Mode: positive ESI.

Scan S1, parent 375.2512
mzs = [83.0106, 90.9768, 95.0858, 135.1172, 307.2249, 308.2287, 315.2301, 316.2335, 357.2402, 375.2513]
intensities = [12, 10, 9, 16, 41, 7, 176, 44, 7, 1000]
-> C21H36NaO4+; most likely C21H36O4 as [M+Na]+. No structure assigned. It comes off at 4.8 min.
Peaks:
375.2513 C21H36NaO4+ precursor
357.2402 C21H34NaO3+ (H2O lost)
315.2301 C19H32NaO2+ (C2H4O2 lost)
307.2249 C17H32NaO3+ (C4H4O lost)
135.1172 C10H15+
95.0858 C7H11+
83.0106 C2H4NaO2+

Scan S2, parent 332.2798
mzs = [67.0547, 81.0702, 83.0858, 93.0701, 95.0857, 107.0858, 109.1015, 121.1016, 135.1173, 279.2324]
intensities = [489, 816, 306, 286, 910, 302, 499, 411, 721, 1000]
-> C18H38NO4+; most likely C18H34O4 as [M+NH4]+. No structure assigned. It comes off at 4.8 min.
Peaks:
279.2324 C18H31O2+ (2 H2O + NH3 lost)
135.1173 C10H15+
121.1016 C9H13+
109.1015 C8H13+
107.0858 C8H11+
95.0857 C7H11+
93.0701 C7H9+
83.0858 C6H11+
81.0702 C6H9+
67.0547 C5H7+

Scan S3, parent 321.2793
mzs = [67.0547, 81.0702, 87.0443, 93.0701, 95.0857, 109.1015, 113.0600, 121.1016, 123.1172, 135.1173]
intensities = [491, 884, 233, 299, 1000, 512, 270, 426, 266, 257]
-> Composition C21H37O2+; not identified further. It comes off at 4.8 min.
Peaks:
135.1173 C10H15+
123.1172 C9H15+
121.1016 C9H13+
113.0600 C6H9O2+
109.1015 C8H13+
95.0857 C7H11+
93.0701 C7H9+
87.0443 C4H7O2+
81.0702 C6H9+
67.0547 C5H7+

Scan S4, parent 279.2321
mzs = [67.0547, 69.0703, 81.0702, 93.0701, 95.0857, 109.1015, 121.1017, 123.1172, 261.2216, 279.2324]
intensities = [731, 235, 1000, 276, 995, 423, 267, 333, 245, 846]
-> Composition C18H31O2+; not identified further. Possibly formed in the source. It comes off at 4.8 min.
Peaks:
279.2324 C18H31O2+ precursor
261.2216 C18H29O+ (H2O lost)
123.1172 C9H15+
121.1017 C9H13+
109.1015 C8H13+
95.0857 C7H11+
93.0701 C7H9+
81.0702 C6H9+
69.0703 C5H9+
67.0547 C5H7+

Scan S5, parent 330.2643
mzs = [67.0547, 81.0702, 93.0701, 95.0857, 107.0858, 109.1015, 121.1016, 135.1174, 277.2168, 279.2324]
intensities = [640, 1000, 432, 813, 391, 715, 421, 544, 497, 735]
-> Composition C18H36NO4+; not identified further. Likely class: Fatty Acyls. It comes off at 4.8 min.
Peaks:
277.2168 C18H29O2+ (2 H2O + NH3 lost)
135.1174 C10H15+
121.1016 C9H13+
109.1015 C8H13+
107.0858 C8H11+
95.0857 C7H11+
93.0701 C7H9+
81.0702 C6H9+
67.0547 C5H7+

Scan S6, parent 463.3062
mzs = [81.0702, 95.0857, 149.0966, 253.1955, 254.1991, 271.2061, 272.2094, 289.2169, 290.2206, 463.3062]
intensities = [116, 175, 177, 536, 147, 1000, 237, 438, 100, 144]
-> C27H43O6+; most likely C27H42O6 as [M+H]+. No structure assigned. It comes off at 4.9 min.
Peaks:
463.3062 C27H43O6+ precursor
289.2169 C19H29O2+
271.2061 C19H27O+
253.1955 C19H25+
149.0966 C10H13O+
95.0857 C7H11+
81.0702 C6H9+

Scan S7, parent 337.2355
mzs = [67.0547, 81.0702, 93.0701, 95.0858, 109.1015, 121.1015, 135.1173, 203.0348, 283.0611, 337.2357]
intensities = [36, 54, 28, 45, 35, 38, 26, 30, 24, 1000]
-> C18H34NaO4+; most likely C18H34O4 as [M+Na]+. No structure assigned. This ion alone may not settle the call. It comes off at 4.9 min.
Peaks:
337.2357 C18H34NaO4+ precursor
135.1173 C10H15+
121.1015 C9H13+
109.1015 C8H13+
95.0858 C7H11+
93.0701 C7H9+
81.0702 C6H9+
67.0547 C5H7+

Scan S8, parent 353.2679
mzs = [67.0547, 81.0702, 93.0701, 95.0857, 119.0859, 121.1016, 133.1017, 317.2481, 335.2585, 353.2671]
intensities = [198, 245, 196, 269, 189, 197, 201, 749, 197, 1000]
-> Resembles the [M+H-H2O]+ spectrum of FA 18:2;O3 (m/z 311.2217); the precursor differs by +C3H6. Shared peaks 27, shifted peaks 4. That gives C21H37O4+. Likely change: C3H6 more (longer chain). The formula is firmer than the structure. It comes off at 4.9 min.
Peaks:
353.2671 C21H37O4+ precursor
335.2585 C21H35O3+ (H2O lost)
317.2481 C21H33O2+ (2 H2O lost)
133.1017 C10H13+
121.1016 C9H13+
119.0859 C9H11+
95.0857 C7H11+
93.0701 C7H9+
81.0702 C6H9+
67.0547 C5H7+

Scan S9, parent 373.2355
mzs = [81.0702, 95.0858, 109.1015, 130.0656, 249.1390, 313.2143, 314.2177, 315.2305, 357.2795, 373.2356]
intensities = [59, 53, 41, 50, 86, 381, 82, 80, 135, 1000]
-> C21H34NaO4+; most likely C21H34O4 as [M+Na]+. No structure assigned. It comes off at 4.9 min.
Peaks:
373.2356 C21H34NaO4+ precursor
315.2305 C19H32NaO2+ (C2H2O2 lost)
313.2143 C19H30NaO2+ (C2H4O2 lost)
109.1015 C8H13+
95.0858 C7H11+
81.0702 C6H9+

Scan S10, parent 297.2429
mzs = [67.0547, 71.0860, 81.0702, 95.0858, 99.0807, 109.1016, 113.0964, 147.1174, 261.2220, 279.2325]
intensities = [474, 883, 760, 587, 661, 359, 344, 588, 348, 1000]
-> Composition C18H33O3+; not identified further. It comes off at 4.9 min.
Peaks:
279.2325 C18H31O2+ (H2O lost)
261.2220 C18H29O+ (2 H2O lost)
147.1174 C11H15+
113.0964 C7H13O+
109.1016 C8H13+
99.0807 C6H11O+
95.0858 C7H11+
81.0702 C6H9+
71.0860 C5H11+
67.0547 C5H7+

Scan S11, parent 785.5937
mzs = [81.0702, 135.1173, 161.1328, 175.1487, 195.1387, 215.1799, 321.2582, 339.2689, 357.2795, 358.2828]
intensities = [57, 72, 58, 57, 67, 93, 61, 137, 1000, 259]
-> Composition C48H81O8+; not identified further. Likely class: Steroids and steroid derivatives. It comes off at 4.9 min.
Candidates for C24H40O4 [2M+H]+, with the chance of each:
Deoxycholic acid, CC(CCC(=O)O)C1CCC2C3CCC4CC(O)CCC4(C)C3CC(O)C12C 30%
ChenoDeoxyCholic acid, CC(CCC(=O)O)C1CCC2C3C(O)CC4CC(O)CCC4(C)C3CCC12C 13%
Hyodeoxycholic acid, CC(CCC(=O)O)C1CCC2C3CC(O)C4CC(O)CCC4(C)C3CCC12C 5%
CC(CCC(=O)O)C1CCC2C3CCC4CC(O)CCC4(C)C3C(O)CC12C 4%
1beta,3alpha-Dihydroxy-5beta-cholan-24-oic Acid, CC(CCC(=O)O)C1CCC2C3CCC4CC(O)CC(O)C4(C)C3CCC12C 3%
not listed 45%
Peaks:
357.2795 C24H37O2+
339.2689 C24H35O+
321.2582 C24H33+
215.1799 C16H23+
195.1387 C12H19O2+
175.1487 C13H19+
161.1328 C12H17+
135.1173 C10H15+
81.0702 C6H9+

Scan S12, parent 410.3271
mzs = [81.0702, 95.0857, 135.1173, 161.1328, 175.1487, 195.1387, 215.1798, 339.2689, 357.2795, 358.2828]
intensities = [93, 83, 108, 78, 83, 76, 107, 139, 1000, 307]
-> C24H40O4, seen as [M+NH4]+. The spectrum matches Deoxycholic acid, CC(CCC(=O)O)C1CCC2C3CCC4CC(O)CCC4(C)C3CC(O)C12C (MSI level 2). Could also be ChenoDeoxyCholic acid (CC(CCC(=O)O)C1CCC2C3C(O)CC4CC(O)CCC4(C)C3CCC12C). (Lipids and lipid-like molecules > Steroids and steroid derivatives). It comes off at 4.9 min.
Peaks:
357.2795 C24H37O2+ (2 H2O + NH3 lost)
339.2689 C24H35O+ (H9NO3 lost)
215.1798 C16H23+
195.1387 C12H19O2+
175.1487 C13H19+
161.1328 C12H17+
135.1173 C10H15+
95.0857 C7H11+
81.0702 C6H9+

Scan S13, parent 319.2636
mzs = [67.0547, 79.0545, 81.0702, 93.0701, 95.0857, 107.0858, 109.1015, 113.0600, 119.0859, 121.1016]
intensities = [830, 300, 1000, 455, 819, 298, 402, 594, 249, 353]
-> Composition C21H35O2+; not identified further. It comes off at 4.9 min.
Peaks:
121.1016 C9H13+
119.0859 C9H11+
113.0600 C6H9O2+
109.1015 C8H13+
107.0858 C8H11+
95.0857 C7H11+
93.0701 C7H9+
81.0702 C6H9+
79.0545 C6H7+
67.0547 C5H7+

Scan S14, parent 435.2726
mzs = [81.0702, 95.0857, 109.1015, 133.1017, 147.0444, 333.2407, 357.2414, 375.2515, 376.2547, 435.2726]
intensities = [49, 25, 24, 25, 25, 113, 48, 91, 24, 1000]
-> C23H40NaO6+; most likely C23H40O6 as [M+Na]+. No structure assigned. It comes off at 4.9 min.
Peaks:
435.2726 C23H40NaO6+ precursor
375.2515 C21H36NaO4+ (C2H4O2 lost)
357.2414 C21H34NaO3+ (C2H6O3 lost)
333.2407 C19H34NaO3+
147.0444 C9H7O2+
133.1017 C10H13+
109.1015 C8H13+
95.0857 C7H11+
81.0702 C6H9+

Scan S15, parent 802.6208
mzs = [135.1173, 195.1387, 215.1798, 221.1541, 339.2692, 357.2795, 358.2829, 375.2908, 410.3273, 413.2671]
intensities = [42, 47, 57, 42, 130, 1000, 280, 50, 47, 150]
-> Composition C48H84NO8+; not identified further. This ion alone may not settle the call. It comes off at 4.9 min.
Peaks:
410.3273 C24H44NO4+
375.2908 C24H39O3+
357.2795 C24H37O2+
339.2692 C24H35O+
221.1541 C14H21O2+
215.1798 C16H23+
195.1387 C12H19O2+
135.1173 C10H15+

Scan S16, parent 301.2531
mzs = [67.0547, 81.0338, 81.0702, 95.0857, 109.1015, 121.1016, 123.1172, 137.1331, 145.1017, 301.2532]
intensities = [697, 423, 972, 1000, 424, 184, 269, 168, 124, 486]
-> Composition C21H33O+; not identified further. It comes off at 5.0 min.
Peaks:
301.2532 C21H33O+ precursor
145.1017 C11H13+
137.1331 C10H17+
123.1172 C9H15+
121.1016 C9H13+
109.1015 C8H13+
95.0857 C7H11+
81.0702 C6H9+
81.0338 C5H5O+
67.0547 C5H7+

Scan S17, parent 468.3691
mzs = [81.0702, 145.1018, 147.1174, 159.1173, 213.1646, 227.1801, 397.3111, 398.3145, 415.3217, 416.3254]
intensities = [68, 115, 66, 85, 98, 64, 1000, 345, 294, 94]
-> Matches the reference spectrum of trihydroxycholestanoic acid. Formula C27H46O5, ion [M+NH4]+, structure CC(CCCC(C)C1CCC2C3C(O)CC4CC(O)CCC4(C)C3CC(O)C12C)C(=O)O. A positional isomer or stereoisomer could give the same spectrum. Compound class: Lipids and lipid-like molecules > Steroids and steroid derivatives. It comes off at 5.0 min.
Peaks:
415.3217 C27H43O3+ (2 H2O + NH3 lost)
397.3111 C27H41O2+ (H9NO3 lost)
227.1801 C17H23+
213.1646 C16H21+
159.1173 C12H15+
147.1174 C11H15+
145.1018 C11H13+
81.0702 C6H9+

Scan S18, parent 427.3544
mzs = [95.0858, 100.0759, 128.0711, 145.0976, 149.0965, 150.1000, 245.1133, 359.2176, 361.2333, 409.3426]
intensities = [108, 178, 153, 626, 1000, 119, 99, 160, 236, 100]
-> C24H47N2O4+ fits the precursor and fragments; [M+H]+ of C24H46N2O4. Structure not assigned. It comes off at 5.0 min.
Peaks:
409.3426 C24H45N2O3+ (H2O lost)
149.0965 C10H13O+
145.0976 C6H13N2O2+
128.0711 C6H10NO2+
100.0759 C5H10NO+
95.0858 C7H11+

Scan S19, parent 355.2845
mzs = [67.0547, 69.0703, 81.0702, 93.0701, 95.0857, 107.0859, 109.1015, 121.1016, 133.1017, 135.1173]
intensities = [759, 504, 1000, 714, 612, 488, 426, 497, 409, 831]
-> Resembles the [M+H]+ spectrum of FA 20:3;O2 (m/z 339.2530); the precursor differs by +CH4. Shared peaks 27, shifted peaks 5. Formula C21H38O4, [M+H]+. The formula is firmer than the structure. It comes off at 5.1 min.
Peaks:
135.1173 C10H15+
133.1017 C10H13+
121.1016 C9H13+
109.1015 C8H13+
107.0859 C8H11+
95.0857 C7H11+
93.0701 C7H9+
81.0702 C6H9+
69.0703 C5H9+
67.0547 C5H7+

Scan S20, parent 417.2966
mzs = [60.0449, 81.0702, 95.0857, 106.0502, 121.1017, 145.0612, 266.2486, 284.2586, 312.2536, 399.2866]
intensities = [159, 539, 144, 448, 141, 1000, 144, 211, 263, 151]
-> C21H41N2O6+; most likely C21H40N2O6 as [M+H]+. No structure assigned. Likely class: Carboxylic acids and derivatives. It comes off at 5.1 min.
Candidates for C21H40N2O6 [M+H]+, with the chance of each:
CCCCCCCCCCCCCC(O)CC(=O)NCC(=O)NC(CO)C(=O)O (in silico) 8%
CC(C)CCCCCCCCCCC(O)CC(=O)NCC(=O)NC(CO)C(=O)O (in silico) 5%
not listed 87%
Peaks:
399.2866 C21H39N2O5+ (H2O lost)
312.2536 C18H34NO3+
284.2586 C17H34NO2+
266.2486 C17H32NO+
145.0612 C5H9N2O3+
121.1017 C9H13+
106.0502 C3H8NO3+
95.0857 C7H11+
81.0702 C6H9+
60.0449 C2H6NO+

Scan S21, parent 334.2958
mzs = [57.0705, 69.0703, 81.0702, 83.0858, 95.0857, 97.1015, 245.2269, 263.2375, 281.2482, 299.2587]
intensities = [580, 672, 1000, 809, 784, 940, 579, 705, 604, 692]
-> C18H36O4, [M+NH4]+: 9,10-Dihydroxystearic acid or an isomer (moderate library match). OC(CCCCCCCC)C(O)CCCCCCCC(=O)O Lipid shorthand: FA 18:0;O2. Chain, branch and double-bond positions are not determined. Compound class: Fatty Acyls. It comes off at 5.1 min.
Peaks:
299.2587 C18H35O3+ (H2O + NH3 lost)
281.2482 C18H33O2+ (2 H2O + NH3 lost)
263.2375 C18H31O+ (H9NO3 lost)
245.2269 C18H29+ (H11NO4 lost)
97.1015 C7H13+
95.0857 C7H11+
83.0858 C6H11+
81.0702 C6H9+
69.0703 C5H9+
57.0705 C4H9+

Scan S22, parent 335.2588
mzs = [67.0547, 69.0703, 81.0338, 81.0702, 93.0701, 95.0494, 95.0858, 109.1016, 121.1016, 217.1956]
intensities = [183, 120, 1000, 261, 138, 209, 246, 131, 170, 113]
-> Composition C21H35O3+; not identified further. It comes off at 5.2 min.
Peaks:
217.1956 C16H25+
121.1016 C9H13+
109.1016 C8H13+
95.0858 C7H11+
95.0494 C6H7O+
93.0701 C7H9+
81.0702 C6H9+
81.0338 C5H5O+
69.0703 C5H9+
67.0547 C5H7+

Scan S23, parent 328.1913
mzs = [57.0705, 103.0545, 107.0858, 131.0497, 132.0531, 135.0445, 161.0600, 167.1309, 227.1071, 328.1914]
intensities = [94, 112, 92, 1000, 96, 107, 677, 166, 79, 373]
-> Composition C20H26NO3+; not identified further. Likely class: Benzodioxoles. It comes off at 5.2 min.
Peaks:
328.1914 C20H26NO3+ precursor
227.1071 C15H15O2+
161.0600 C10H9O2+
135.0445 C8H7O2+
131.0497 C9H7O+
107.0858 C8H11+
103.0545 C8H7+
57.0705 C4H9+

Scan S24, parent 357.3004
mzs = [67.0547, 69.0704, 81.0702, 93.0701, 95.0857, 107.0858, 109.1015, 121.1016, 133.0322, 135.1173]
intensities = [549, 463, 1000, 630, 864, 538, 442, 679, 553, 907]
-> Lipid MG 18:1 (C21H40O4, [M+H]+); chains and positions are not fixed. It comes off at 5.2 min.
Peaks:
135.1173 C10H15+
121.1016 C9H13+
109.1015 C8H13+
107.0858 C8H11+
95.0857 C7H11+
93.0701 C7H9+
81.0702 C6H9+
69.0704 C5H9+
67.0547 C5H7+

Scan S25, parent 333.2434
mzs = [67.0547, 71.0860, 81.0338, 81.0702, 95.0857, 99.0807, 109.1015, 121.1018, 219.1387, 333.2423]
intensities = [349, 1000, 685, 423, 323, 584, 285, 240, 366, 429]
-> Composition C21H33O3+; not identified further. It comes off at 5.2 min.
Peaks:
333.2423 C21H33O3+ precursor
219.1387 C14H19O2+
121.1018 C9H13+
109.1015 C8H13+
99.0807 C6H11O+
95.0857 C7H11+
81.0702 C6H9+
81.0338 C5H5O+
71.0860 C5H11+
67.0547 C5H7+

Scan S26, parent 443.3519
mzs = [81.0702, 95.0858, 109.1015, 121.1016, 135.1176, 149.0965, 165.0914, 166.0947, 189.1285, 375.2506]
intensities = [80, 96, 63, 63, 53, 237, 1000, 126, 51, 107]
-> Composition C29H47O3+; not identified further. It comes off at 5.2 min.
Candidates, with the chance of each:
13'-carboxy-alpha-tocopherol, Cc1c(C)c2c(c(C)c1O)CCC(C)(CCCC(C)CCCC(C)CCCC(C)C(=O)O)O2 as [M+H-H2O]+ 14%
CC(C)=CCCC(C)=CCCC(C)=CCCC(C)(O)CCc1c(C)c(O)c(C)c(C)c1O as [M+H]+ 13%
not listed 73%
Peaks:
189.1285 C13H17O+
165.0914 C10H13O2+
149.0965 C10H13O+
135.1176 C10H15+
121.1016 C9H13+
109.1015 C8H13+
95.0858 C7H11+
81.0702 C6H9+

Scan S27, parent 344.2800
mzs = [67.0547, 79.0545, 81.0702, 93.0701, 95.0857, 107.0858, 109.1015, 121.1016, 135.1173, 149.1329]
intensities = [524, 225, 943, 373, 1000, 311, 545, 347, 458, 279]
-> Composition C19H38NO4+; not identified further. It comes off at 5.3 min.
Peaks:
149.1329 C11H17+
135.1173 C10H15+
121.1016 C9H13+
109.1015 C8H13+
107.0858 C8H11+
95.0857 C7H11+
93.0701 C7H9+
81.0702 C6H9+
79.0545 C6H7+
67.0547 C5H7+

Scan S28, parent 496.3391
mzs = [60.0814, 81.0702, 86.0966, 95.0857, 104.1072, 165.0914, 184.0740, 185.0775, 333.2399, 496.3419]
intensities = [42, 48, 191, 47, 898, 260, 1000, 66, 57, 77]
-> [M+H]+ of LPC 16:0, C24H50NO7P (rule-based lipid annotation). It comes off at 5.3 min.
Peaks:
496.3419 C24H51NO7P+ precursor
184.0740 C5H15NO4P+
165.0914 C10H13O2+
104.1072 C5H14NO+
95.0857 C7H11+
86.0966 C5H12N+
81.0702 C6H9+
60.0814 C3H10N+

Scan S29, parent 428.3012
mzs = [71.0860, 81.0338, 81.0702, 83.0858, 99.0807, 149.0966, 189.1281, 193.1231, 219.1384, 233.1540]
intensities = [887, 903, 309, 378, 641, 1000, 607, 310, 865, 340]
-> Composition C23H42NO6+; not identified further. It comes off at 5.3 min.
Peaks:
233.1540 C15H21O2+
219.1384 C14H19O2+
193.1231 C12H17O2+
189.1281 C13H17O+
149.0966 C10H13O+
99.0807 C6H11O+
83.0858 C6H11+
81.0702 C6H9+
81.0338 C5H5O+
71.0860 C5H11+

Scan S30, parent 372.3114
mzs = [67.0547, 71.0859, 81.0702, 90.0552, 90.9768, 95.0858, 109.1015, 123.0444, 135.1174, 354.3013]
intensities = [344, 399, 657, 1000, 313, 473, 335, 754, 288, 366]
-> Composition C21H42NO4+; not identified further. It comes off at 5.3 min.
Peaks:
354.3013 C21H40NO3+ (H2O lost)
135.1174 C10H15+
123.0444 C7H7O2+
109.1015 C8H13+
95.0858 C7H11+
90.0552 C3H8NO2+
81.0702 C6H9+
71.0859 C5H11+
67.0547 C5H7+

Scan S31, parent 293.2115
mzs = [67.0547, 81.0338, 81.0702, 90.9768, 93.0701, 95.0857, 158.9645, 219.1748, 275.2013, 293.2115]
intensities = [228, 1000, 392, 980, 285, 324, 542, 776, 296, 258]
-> Composition C18H29O3+; not identified further. It comes off at 5.3 min.
Peaks:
293.2115 C18H29O3+ precursor
275.2013 C18H27O2+ (H2O lost)
219.1748 C15H23O+ (C3H6O2 lost)
95.0857 C7H11+
93.0701 C7H9+
81.0702 C6H9+
81.0338 C5H5O+
67.0547 C5H7+

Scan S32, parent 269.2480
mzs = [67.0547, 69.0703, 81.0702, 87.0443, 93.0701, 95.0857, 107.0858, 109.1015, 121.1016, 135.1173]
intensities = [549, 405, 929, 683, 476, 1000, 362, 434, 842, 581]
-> Composition C17H33O2+; not identified further. It comes off at 5.3 min.
Peaks:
135.1173 C10H15+
121.1016 C9H13+
109.1015 C8H13+
107.0858 C8H11+
95.0857 C7H11+
93.0701 C7H9+
87.0443 C4H7O2+
81.0702 C6H9+
69.0703 C5H9+
67.0547 C5H7+

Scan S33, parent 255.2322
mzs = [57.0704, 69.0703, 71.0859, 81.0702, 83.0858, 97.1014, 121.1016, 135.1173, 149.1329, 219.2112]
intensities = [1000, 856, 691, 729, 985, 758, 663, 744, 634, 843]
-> Composition C16H31O2+; not identified further. Likely class: Fatty Acyls. It comes off at 5.3 min.
Peaks:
219.2112 C16H27+ (2 H2O lost)
135.1173 C10H15+
121.1016 C9H13+
97.1014 C7H13+
83.0858 C6H11+
81.0702 C6H9+
71.0859 C5H11+
69.0703 C5H9+
57.0704 C4H9+

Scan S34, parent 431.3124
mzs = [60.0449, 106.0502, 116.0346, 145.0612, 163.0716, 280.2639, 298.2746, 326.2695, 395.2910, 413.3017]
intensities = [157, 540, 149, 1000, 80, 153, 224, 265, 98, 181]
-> C22H43N2O6+; most likely C22H42N2O6 as [M+H]+. No structure assigned. Likely class: Carboxylic acids and derivatives. It comes off at 5.3 min.
Candidates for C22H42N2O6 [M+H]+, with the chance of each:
N-3-hydroxy-13-methyl-hexadecanoyl glycyl-serine, CC(C)CCCCCCCCCCCC(O)CC(=O)NCC(=O)NC(CO)C(=O)O 30%
CCCCCCCCCCCCCCC(O)CC(=O)NCC(=O)NC(CO)C(=O)O (in silico) 3%
CCCC(C)CCCCCCCCCC(O)CC(=O)NCC(=O)NC(CO)C(=O)O 3%
not listed 64%
Peaks:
413.3017 C22H41N2O5+ (H2O lost)
395.2910 C22H39N2O4+ (2 H2O lost)
326.2695 C19H36NO3+
298.2746 C18H36NO2+
280.2639 C18H34NO+
163.0716 C5H11N2O4+
145.0612 C5H9N2O3+
116.0346 C4H6NO3+
106.0502 C3H8NO3+
60.0449 C2H6NO+

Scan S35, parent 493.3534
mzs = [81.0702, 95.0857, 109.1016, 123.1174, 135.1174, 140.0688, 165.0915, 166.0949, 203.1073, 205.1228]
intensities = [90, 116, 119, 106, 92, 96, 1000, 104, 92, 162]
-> C29H49O6+; most likely C29H48O6 as [M+H]+. No structure assigned. Likely class: Prenol lipids. It comes off at 5.4 min.
Peaks:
205.1228 C13H17O2+
203.1073 C13H15O2+
165.0915 C10H13O2+
135.1174 C10H15+
123.1174 C9H15+
109.1016 C8H13+
95.0857 C7H11+
81.0702 C6H9+

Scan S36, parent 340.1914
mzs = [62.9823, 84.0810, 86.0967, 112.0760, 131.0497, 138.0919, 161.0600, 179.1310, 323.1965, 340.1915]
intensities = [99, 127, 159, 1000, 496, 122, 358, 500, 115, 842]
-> Composition C21H26NO3+; not identified further. Likely class: Benzodioxoles. It comes off at 5.4 min.
Peaks:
340.1915 C21H26NO3+ precursor
179.1310 C11H17NO+•
161.0600 C10H9O2+
138.0919 C8H12NO+
131.0497 C9H7O+
112.0760 C6H10NO+
86.0967 C5H12N+
84.0810 C5H10N+

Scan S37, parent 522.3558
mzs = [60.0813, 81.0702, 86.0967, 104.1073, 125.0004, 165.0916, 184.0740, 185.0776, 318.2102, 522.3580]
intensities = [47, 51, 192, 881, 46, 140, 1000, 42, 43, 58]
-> lysophosphatidylcholine; LPC 18:1; C26H52NO7P; [M+H]+. It comes off at 5.4 min.
Peaks:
522.3580 C26H53NO7P+ precursor
184.0740 C5H15NO4P+
165.0916 C10H13O2+
125.0004 C2H6O4P+
104.1073 C5H14NO+
86.0967 C5H12N+
81.0702 C6H9+
60.0813 C3H10N+

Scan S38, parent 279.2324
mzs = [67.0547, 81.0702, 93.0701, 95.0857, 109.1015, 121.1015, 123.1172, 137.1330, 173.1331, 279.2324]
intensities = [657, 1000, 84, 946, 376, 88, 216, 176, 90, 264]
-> Composition C18H31O2+; not identified further. Likely class: Fatty Acyls. It comes off at 5.4 min.
Peaks:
279.2324 C18H31O2+ precursor
137.1330 C10H17+
123.1172 C9H15+
121.1015 C9H13+
109.1015 C8H13+
95.0857 C7H11+
93.0701 C7H9+
81.0702 C6H9+
67.0547 C5H7+

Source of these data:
Species: Homo sapiens
Acquired on: Q Exactive
Preparation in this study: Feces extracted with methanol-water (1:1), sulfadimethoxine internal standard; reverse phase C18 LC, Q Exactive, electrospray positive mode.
Material form: lyophilized
Treatment: omnivore diet
Method: Q Exactive, C18 reverse phase, positive mode
Extract: methanol-water (1:1)
Material: feces
Project: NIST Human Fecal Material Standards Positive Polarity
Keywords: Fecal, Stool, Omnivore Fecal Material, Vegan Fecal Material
